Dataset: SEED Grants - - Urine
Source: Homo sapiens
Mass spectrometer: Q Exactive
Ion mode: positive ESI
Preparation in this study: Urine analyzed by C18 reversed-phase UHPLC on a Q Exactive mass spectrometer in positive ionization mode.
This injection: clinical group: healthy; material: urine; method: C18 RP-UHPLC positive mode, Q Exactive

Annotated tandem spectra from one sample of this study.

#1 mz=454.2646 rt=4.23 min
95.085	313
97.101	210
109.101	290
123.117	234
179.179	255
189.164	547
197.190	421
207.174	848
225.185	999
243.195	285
C20H40NO10+; most likely C20H36O10 as [M+NH4]+. No structure assigned. Likely class: Fatty Acyls. Estimated probability 0.99.
Assigned peaks: 95.085 = C7H11+; 97.101 = C7H13+; 109.101 = C8H13+; 123.117 = C9H15+; 179.179 = C13H23+; 189.164 = C14H21+; 197.190 = C13H25O+; 207.174 = C14H23O+; 225.185 = C14H25O2+; 243.195 = C14H27O3+

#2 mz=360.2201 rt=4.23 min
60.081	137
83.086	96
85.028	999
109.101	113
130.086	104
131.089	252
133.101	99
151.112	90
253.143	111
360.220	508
C18H34NO4S+ fits the precursor and fragments; [M+H]+ of C18H33NO4S. Structure not assigned.
Assigned peaks: 60.081 = C3H10N+; 83.086 = C6H11+; 85.028 = C4H5O2+; 109.101 = C8H13+; 130.086 = C6H12NO2+; 131.089 = C7H15S+; 133.101 = C10H13+; 151.112 = C10H15O+; 253.143 = C14H21O4+; 360.220 = C18H34NO4S+ (precursor)

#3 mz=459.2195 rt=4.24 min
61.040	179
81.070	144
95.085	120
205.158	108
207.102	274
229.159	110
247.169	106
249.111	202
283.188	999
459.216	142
C20H36NaO10+; most likely C20H36O10 as [M+Na]+. No structure assigned. This ion alone may not settle the call. Estimated probability 0.91.
Assigned peaks: 81.070 = C6H9+; 95.085 = C7H11+; 205.158 = C14H21O+; 207.102 = C12H15O3+; 229.159 = C16H21O+; 247.169 = C16H23O2+; 249.111 = C14H17O4+; 283.188 = C14H28NaO4+; 459.216 = C20H36NaO10+ (precursor)

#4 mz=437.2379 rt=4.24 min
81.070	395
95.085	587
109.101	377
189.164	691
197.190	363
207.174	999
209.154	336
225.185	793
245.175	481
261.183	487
C20H37O10+; most likely C20H36O10 as [M+H]+. No structure assigned. Likely class: Fatty Acyls. Estimated probability 0.97.
Assigned peaks: 81.070 = C6H9+; 95.085 = C7H11+; 109.101 = C8H13+; 189.164 = C14H21+; 197.190 = C13H25O+; 207.174 = C14H23O+; 209.154 = C13H21O2+; 225.185 = C14H25O2+; 245.175 = C13H25O4+

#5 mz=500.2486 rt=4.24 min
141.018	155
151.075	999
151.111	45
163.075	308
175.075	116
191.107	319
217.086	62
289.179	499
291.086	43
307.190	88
C24H38NO10+; most likely C24H34O10 as [M+NH4]+. No structure assigned. Estimated probability 0.99.
Assigned peaks: 141.018 = C6H5O4+; 151.075 = C9H11O2+; 151.111 = C10H15O+; 163.075 = C10H11O2+; 175.075 = C11H11O2+; 191.107 = C12H15O2+; 217.086 = C13H13O3+; 289.179 = C18H25O3+; 307.190 = C18H27O4+

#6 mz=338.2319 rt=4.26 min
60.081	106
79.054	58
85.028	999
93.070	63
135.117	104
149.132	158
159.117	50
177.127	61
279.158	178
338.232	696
Fragments are those of a acylcarnitine. Mass fits CAR 12:3, C19H31NO4, as [M+H]+.
Assigned peaks: 60.081 = C3H10N+; 79.054 = C6H7+; 85.028 = C4H5O2+; 93.070 = C7H9+; 135.117 = C10H15+; 149.132 = C11H17+; 159.117 = C12H15+; 177.127 = C12H17O+; 279.158 = C16H23O4+; 338.232 = C19H32NO4+ (precursor)

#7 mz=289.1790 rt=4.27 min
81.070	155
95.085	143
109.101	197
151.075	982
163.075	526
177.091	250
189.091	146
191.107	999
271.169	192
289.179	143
Composition C18H25O3+; not identified further. Estimated probability 0.99.
Assigned peaks: 81.070 = C6H9+; 95.085 = C7H11+; 109.101 = C8H13+; 151.075 = C9H11O2+; 163.075 = C10H11O2+; 177.091 = C11H13O2+; 189.091 = C12H13O2+; 191.107 = C12H15O2+; 271.169 = C18H23O2+; 289.179 = C18H25O3+ (precursor)

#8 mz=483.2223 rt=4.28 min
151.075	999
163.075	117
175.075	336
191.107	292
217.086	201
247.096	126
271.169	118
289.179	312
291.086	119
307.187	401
Composition C24H35O10+; not identified further. This ion alone may not settle the call. Estimated probability 0.93.
Assigned peaks: 151.075 = C9H11O2+; 163.075 = C10H11O2+; 175.075 = C11H11O2+; 191.107 = C12H15O2+; 217.086 = C13H13O3+; 247.096 = C14H15O4+; 271.169 = C18H23O2+; 289.179 = C18H25O3+; 291.086 = C15H15O6+

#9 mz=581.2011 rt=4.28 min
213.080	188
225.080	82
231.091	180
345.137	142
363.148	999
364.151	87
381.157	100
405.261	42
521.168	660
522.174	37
Unassigned.

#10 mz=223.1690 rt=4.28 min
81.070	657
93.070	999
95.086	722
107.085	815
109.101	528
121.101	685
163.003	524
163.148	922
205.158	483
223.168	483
Composition C14H23O2+; not identified further. Estimated probability 1.00.
Assigned peaks: 81.070 = C6H9+; 93.070 = C7H9+; 95.086 = C7H11+; 107.085 = C8H11+; 109.101 = C8H13+; 121.101 = C9H13+; 163.148 = C12H19+; 205.158 = C14H21O+; 223.168 = C14H23O2+ (precursor)

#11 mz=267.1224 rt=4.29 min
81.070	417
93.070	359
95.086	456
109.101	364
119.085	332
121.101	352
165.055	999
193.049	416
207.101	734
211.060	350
Composition C14H19O5+; not identified further. Estimated probability 1.00.
Assigned peaks: 81.070 = C6H9+; 93.070 = C7H9+; 95.086 = C7H11+; 109.101 = C8H13+; 119.085 = C9H11+; 121.101 = C9H13+; 165.055 = C9H9O3+; 193.049 = C10H9O4+; 207.101 = C12H15O3+; 211.060 = C10H11O5+

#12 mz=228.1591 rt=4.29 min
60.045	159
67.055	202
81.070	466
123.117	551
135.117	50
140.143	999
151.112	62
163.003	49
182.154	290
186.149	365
Level 3: related to the [M+H]+ ion of 1-acetamido-4-methylcyclohexane-1-carboxylic acid, CC(=O)NC1(C(=O)O)CCC(C)CC1, with +C2H4 (+28.0313 Da). That gives C12H21NO3 ([M+H]+). Treat the relationship as a lead only.
Assigned peaks: 60.045 = C2H6NO+; 67.055 = C5H7+; 81.070 = C6H9+; 123.117 = C9H15+; 140.143 = C9H18N+; 182.154 = C11H20NO+; 186.149 = C10H20NO2+

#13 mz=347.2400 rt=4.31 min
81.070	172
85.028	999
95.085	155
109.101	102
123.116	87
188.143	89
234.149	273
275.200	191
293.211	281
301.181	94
C18H35O6+; most likely C18H34O6 as [M+H]+. No structure assigned. Estimated probability 0.95.
Assigned peaks: 81.070 = C6H9+; 85.028 = C4H5O2+; 95.085 = C7H11+; 109.101 = C8H13+; 123.116 = C9H15+; 275.200 = C18H27O2+; 293.211 = C18H29O3+

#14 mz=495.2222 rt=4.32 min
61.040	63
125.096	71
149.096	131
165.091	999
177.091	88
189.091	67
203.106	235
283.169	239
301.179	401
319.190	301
Composition C25H35O10+; not identified further. Estimated probability 0.94.
Assigned peaks: 125.096 = C8H13O+; 149.096 = C10H13O+; 165.091 = C10H13O2+; 177.091 = C11H13O2+; 189.091 = C12H13O2+; 203.106 = C13H15O2+; 283.169 = C19H23O2+; 301.179 = C19H25O3+; 319.190 = C19H27O4+

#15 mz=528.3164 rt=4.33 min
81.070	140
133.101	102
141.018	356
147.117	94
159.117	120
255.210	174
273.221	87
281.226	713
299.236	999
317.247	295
C27H46NO9+; most likely C27H42O9 as [M+NH4]+. No structure assigned. Likely class: Steroids and steroid derivatives. Estimated probability 0.99.
Assigned peaks: 81.070 = C6H9+; 133.101 = C10H13+; 141.018 = C6H5O4+; 147.117 = C11H15+; 159.117 = C12H15+; 255.210 = C19H27+; 273.221 = C19H29O+; 281.226 = C21H29+; 299.236 = C21H31O+; 317.247 = C21H33O2+

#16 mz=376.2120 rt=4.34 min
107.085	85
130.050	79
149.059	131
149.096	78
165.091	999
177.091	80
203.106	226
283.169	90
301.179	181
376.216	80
Composition C21H30NO5+; not identified further. Estimated probability 0.96.
Assigned peaks: 107.085 = C8H11+; 130.050 = C5H8NO3+; 149.059 = C9H9O2+; 149.096 = C10H13O+; 165.091 = C10H13O2+; 177.091 = C11H13O2+; 203.106 = C13H15O2+; 283.169 = C19H23O2+; 301.179 = C19H25O3+; 376.216 = C21H30NO5+ (precursor)

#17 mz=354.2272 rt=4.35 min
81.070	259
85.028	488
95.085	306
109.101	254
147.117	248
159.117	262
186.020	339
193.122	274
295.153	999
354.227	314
Composition C19H32NO5+; not identified further. Estimated probability 1.00.
Assigned peaks: 81.070 = C6H9+; 85.028 = C4H5O2+; 95.085 = C7H11+; 109.101 = C8H13+; 147.117 = C11H15+; 159.117 = C12H15+; 193.122 = C12H17O2+; 295.153 = C16H23O5+; 354.227 = C19H32NO5+ (precursor)

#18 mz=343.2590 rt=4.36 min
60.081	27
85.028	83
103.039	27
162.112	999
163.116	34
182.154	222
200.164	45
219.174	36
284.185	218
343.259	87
Best ion formula, uncertain: C18H35N2O4+. Estimated probability 0.51.
Assigned peaks: 85.028 = C4H5O2+; 162.112 = C7H16NO3+; 182.154 = C11H20NO+; 200.164 = C11H22NO2+; 284.185 = C15H26NO4+; 343.259 = C18H35N2O4+ (precursor)

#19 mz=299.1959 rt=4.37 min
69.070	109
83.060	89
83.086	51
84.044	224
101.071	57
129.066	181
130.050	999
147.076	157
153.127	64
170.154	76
Composition C15H27N2O4+; not identified further. Likely class: Carboxylic acids and derivatives. Estimated probability 1.00.
Assigned peaks: 69.070 = C5H9+; 83.060 = C4H7N2+; 83.086 = C6H11+; 84.044 = C4H6NO+; 101.071 = C4H9N2O+; 129.066 = C5H9N2O2+; 130.050 = C5H8NO3+; 147.076 = C5H11N2O3+; 153.127 = C10H17O+; 170.154 = C10H20NO+

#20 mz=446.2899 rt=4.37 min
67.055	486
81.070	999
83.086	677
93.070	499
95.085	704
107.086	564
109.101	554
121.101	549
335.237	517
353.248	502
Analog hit: Glycoursodeoxycholic acid | CC(CCC(=O)NCC(=O)O)C1CCC2C3C(O)CC4CC(O)CCC4(C)C3CCC12C | [M+H]+ | delta -4.0313 | -H4. Ion C26H40NO5+, neutral C26H39NO5. Treat the relationship as a lead only.
Assigned peaks: 67.055 = C5H7+; 81.070 = C6H9+; 83.086 = C6H11+; 93.070 = C7H9+; 95.085 = C7H11+; 107.086 = C8H11+; 109.101 = C8H13+; 121.101 = C9H13+; 335.237 = C24H31O+

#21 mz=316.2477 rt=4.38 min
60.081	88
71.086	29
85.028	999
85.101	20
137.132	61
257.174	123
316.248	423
Lipid CAR 10:0 (C17H33NO4, [M+H]+), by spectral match. Compound class: acylcarnitine.
Assigned peaks: 60.081 = C3H10N+; 71.086 = C5H11+; 85.028 = C4H5O2+; 85.101 = C6H13+; 257.174 = C14H25O4+; 316.248 = C17H34NO4+ (precursor)

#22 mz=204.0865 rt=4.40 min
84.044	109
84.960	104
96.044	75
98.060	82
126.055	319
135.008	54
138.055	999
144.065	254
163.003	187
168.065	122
Composition C8H14NO5+; not identified further. Likely class: Organooxygen compounds. Estimated probability 1.00.
Assigned peaks: 84.044 = C4H6NO+; 96.044 = C5H6NO+; 98.060 = C5H8NO+; 126.055 = C6H8NO2+; 138.055 = C7H8NO2+; 144.065 = C6H10NO3+; 168.065 = C8H10NO3+

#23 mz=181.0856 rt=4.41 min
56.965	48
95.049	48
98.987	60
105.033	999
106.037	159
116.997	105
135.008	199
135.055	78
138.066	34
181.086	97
C10H13O3+; most likely C10H12O3 as [M+H]+. No structure assigned. Estimated probability 0.94.
Assigned peaks: 95.049 = C6H7O+; 105.033 = C7H5O+; 181.086 = C10H13O3+ (precursor)

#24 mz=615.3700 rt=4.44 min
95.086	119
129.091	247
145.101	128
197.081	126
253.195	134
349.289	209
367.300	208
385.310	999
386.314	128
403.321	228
C32H55O11+; most likely C32H54O11 as [M+H]+. No structure assigned. Likely class: Steroids and steroid derivatives. Estimated probability 0.93.
Assigned peaks: 95.086 = C7H11+; 129.091 = C7H13O2+; 145.101 = C11H13+; 197.081 = C10H13O4+; 253.195 = C19H25+; 385.310 = C26H41O2+; 403.321 = C26H43O3+

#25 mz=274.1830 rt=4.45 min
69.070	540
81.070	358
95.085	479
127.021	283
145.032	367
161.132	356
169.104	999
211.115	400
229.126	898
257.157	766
Composition C14H28NO2S+; not identified further. Estimated probability 0.93.
Assigned peaks: 69.070 = C5H9+; 81.070 = C6H9+; 95.085 = C7H11+; 127.021 = C6H7OS+; 145.032 = C6H9O2S+; 161.132 = C12H17+; 169.104 = C10H17S+; 211.115 = C12H19OS+; 229.126 = C12H21O2S+; 257.157 = C14H25O2S+

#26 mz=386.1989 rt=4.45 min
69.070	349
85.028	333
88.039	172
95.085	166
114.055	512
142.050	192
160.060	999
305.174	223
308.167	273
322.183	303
Best ion formula, uncertain: C19H32NO5S+. Estimated probability 0.81.
Assigned peaks: 69.070 = C5H9+; 85.028 = C4H5O2+; 88.039 = C3H6NO2+; 95.085 = C7H11+; 114.055 = C5H8NO2+; 142.050 = C6H8NO3+; 160.060 = C6H10NO4+; 305.174 = C18H25O4+; 308.167 = C17H26NO2S+; 322.183 = C18H28NO2S+

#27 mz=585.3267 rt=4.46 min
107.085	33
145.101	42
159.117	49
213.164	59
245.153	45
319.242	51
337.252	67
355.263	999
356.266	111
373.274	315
C30H49O11+; most likely C30H48O11 as [M+H]+. No structure assigned. Likely class: Steroids and steroid derivatives. Estimated probability 0.71.
Assigned peaks: 145.101 = C11H13+; 159.117 = C12H15+; 213.164 = C16H21+; 245.153 = C16H21O2+; 319.242 = C24H31+; 355.263 = C24H35O2+; 373.274 = C24H37O3+
Ranked candidates for C30H48O11 [M+H]+: hyocholate 6-O-(beta-glucuronate), CC(CCC(=O)O)C1CCC2C3C(O)C(OC4OC(C(=O)O)C(O)C(O)C4O)C4CC(O)CCC4(C)C3CCC12C (0.08); CC(CCC(=O)O)C1CCC2C3C(OC4OC(C(=O)O)C(O)C(O)C4O)C(O)C4CC(O)CCC4(C)C3CCC12C (0.06); not listed (0.86)

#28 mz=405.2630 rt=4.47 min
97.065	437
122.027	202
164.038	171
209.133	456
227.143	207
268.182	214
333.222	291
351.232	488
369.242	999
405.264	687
Composition C24H37O5+; not identified further. Likely class: Steroids and steroid derivatives. Estimated probability 1.00.
Assigned peaks: 97.065 = C6H9O+; 209.133 = C16H17+; 227.143 = C16H19O+; 268.182 = C19H24O+•; 333.222 = C24H29O+; 351.232 = C24H31O2+; 369.242 = C24H33O3+; 405.264 = C24H37O5+ (precursor)

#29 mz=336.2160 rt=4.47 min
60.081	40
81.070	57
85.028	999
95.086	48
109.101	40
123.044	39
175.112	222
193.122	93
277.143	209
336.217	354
Best ion formula, uncertain: C19H30NO4+. Estimated probability 0.83.
Assigned peaks: 81.070 = C6H9+; 85.028 = C4H5O2+; 95.086 = C7H11+; 109.101 = C8H13+; 175.112 = C12H15O+; 193.122 = C12H17O2+; 277.143 = C16H21O4+; 336.217 = C19H30NO4+ (precursor)

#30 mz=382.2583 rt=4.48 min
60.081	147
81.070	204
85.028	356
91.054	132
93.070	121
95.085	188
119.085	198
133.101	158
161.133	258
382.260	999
CAR 14:3;O, C21H35NO5, [M+H]+; acylcarnitine by its class-specific fragments.
Assigned peaks: 60.081 = C3H10N+; 81.070 = C6H9+; 85.028 = C4H5O2+; 91.054 = C7H7+; 93.070 = C7H9+; 95.085 = C7H11+; 119.085 = C9H11+; 133.101 = C10H13+; 161.133 = C12H17+; 382.260 = C21H36NO5+ (precursor)

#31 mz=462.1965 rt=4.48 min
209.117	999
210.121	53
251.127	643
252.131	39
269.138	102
C20H32NO11+; most likely C20H28O11 as [M+NH4]+. No structure assigned. Estimated probability 0.99.
Assigned peaks: 209.117 = C12H17O3+; 251.127 = C14H19O4+; 269.138 = C14H21O5+

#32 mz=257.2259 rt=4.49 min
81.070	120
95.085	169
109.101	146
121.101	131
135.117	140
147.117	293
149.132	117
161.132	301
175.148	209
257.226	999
Composition C19H29+; not identified further. Likely class: Steroids and steroid derivatives. Estimated probability 1.00.
Assigned peaks: 81.070 = C6H9+; 95.085 = C7H11+; 109.101 = C8H13+; 121.101 = C9H13+; 135.117 = C10H15+; 147.117 = C11H15+; 149.132 = C11H17+; 161.132 = C12H17+; 175.148 = C13H19+; 257.226 = C19H29+ (precursor)

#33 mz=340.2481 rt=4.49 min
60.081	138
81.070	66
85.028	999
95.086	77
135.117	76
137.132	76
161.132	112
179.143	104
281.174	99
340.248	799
Fragments are those of a acylcarnitine. Mass fits CAR 12:2, C19H33NO4, as [M+H]+. The chain is known only by its carbons and double bonds.
Assigned peaks: 60.081 = C3H10N+; 81.070 = C6H9+; 85.028 = C4H5O2+; 95.086 = C7H11+; 135.117 = C10H15+; 137.132 = C10H17+; 161.132 = C12H17+; 179.143 = C12H19O+; 281.174 = C16H25O4+; 340.248 = C19H34NO4+ (precursor)

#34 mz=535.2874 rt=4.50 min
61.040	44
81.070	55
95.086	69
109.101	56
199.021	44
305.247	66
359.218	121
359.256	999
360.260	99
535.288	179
C27H44NaO9+; most likely C27H44O9 as [M+Na]+. No structure assigned. Estimated probability 0.95.
Assigned peaks: 81.070 = C6H9+; 95.086 = C7H11+; 109.101 = C8H13+; 199.021 = C6H8NaO6+; 305.247 = C20H33O2+; 359.218 = C20H32NaO4+; 359.256 = C21H36NaO3+; 535.288 = C27H44NaO9+ (precursor)

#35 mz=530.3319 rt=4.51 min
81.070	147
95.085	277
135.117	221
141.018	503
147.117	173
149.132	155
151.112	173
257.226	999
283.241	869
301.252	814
C27H48NO9+; most likely C27H44O9 as [M+NH4]+. No structure assigned. Likely class: Steroids and steroid derivatives. Estimated probability 0.94.
Assigned peaks: 81.070 = C6H9+; 95.085 = C7H11+; 135.117 = C10H15+; 141.018 = C6H5O4+; 147.117 = C11H15+; 149.132 = C11H17+; 151.112 = C10H15O+; 257.226 = C19H29+; 283.241 = C21H31+; 301.252 = C21H33O+
Ranked candidates for C27H44O9 [M+NH4]+: Pregnanetriol 3a-O-b-glucuronide, CC(O)C1(O)CCC2C3CCC4CC(OC5OC(C(=O)O)C(O)C(O)C5O)CCC4(C)C3CCC21C (0.14); CC12CCC(O)CC1CCC1C2CCC2(C)C(C(CO)OC3OC(C(=O)O)C(O)C(O)C3O)CCC12 (0.04); not listed (0.82)

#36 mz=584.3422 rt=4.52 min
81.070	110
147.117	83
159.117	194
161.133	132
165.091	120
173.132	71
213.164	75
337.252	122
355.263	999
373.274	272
C30H50NO10+; most likely C30H46O10 as [M+NH4]+. No structure assigned. Likely class: Steroids and steroid derivatives. Estimated probability 0.94.
Assigned peaks: 81.070 = C6H9+; 147.117 = C11H15+; 159.117 = C12H15+; 161.133 = C12H17+; 165.091 = C10H13O2+; 173.132 = C13H17+; 213.164 = C16H21+; 355.263 = C24H35O2+; 373.274 = C24H37O3+

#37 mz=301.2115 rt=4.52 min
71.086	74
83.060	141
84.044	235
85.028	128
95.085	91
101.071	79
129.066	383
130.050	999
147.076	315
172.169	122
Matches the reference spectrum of Gln-C10:0. Formula C15H28N2O4, ion [M+H]+, structure CCCCCCCCCC(=O)NC(CCC(N)=O)C(=O)O.
Assigned peaks: 71.086 = C5H11+ (*CCCCC); 83.060 = C4H7N2+; 84.044 = C4H6NO+; 95.085 = C7H11+; 101.071 = C4H9N2O+; 129.066 = C5H9N2O2+; 130.050 = C5H8NO3+ (*C(CCC(N)=O)C(=O)O); 147.076 = C5H11N2O3+ (*NC(CCC(N)=O)C(=O)O); 172.169 = C10H22NO+ (*NC(=O)CCCCCCCCC)

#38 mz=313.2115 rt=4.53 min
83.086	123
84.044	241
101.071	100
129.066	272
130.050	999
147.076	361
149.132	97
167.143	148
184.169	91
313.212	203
Composition C16H29N2O4+; not identified further. Likely class: Carboxylic acids and derivatives. Estimated probability 1.00.
Assigned peaks: 83.086 = C6H11+; 84.044 = C4H6NO+; 101.071 = C4H9N2O+; 129.066 = C5H9N2O2+; 130.050 = C5H8NO3+; 147.076 = C5H11N2O3+; 149.132 = C11H17+; 167.143 = C11H19O+; 184.169 = C11H22NO+; 313.212 = C16H29N2O4+ (precursor)
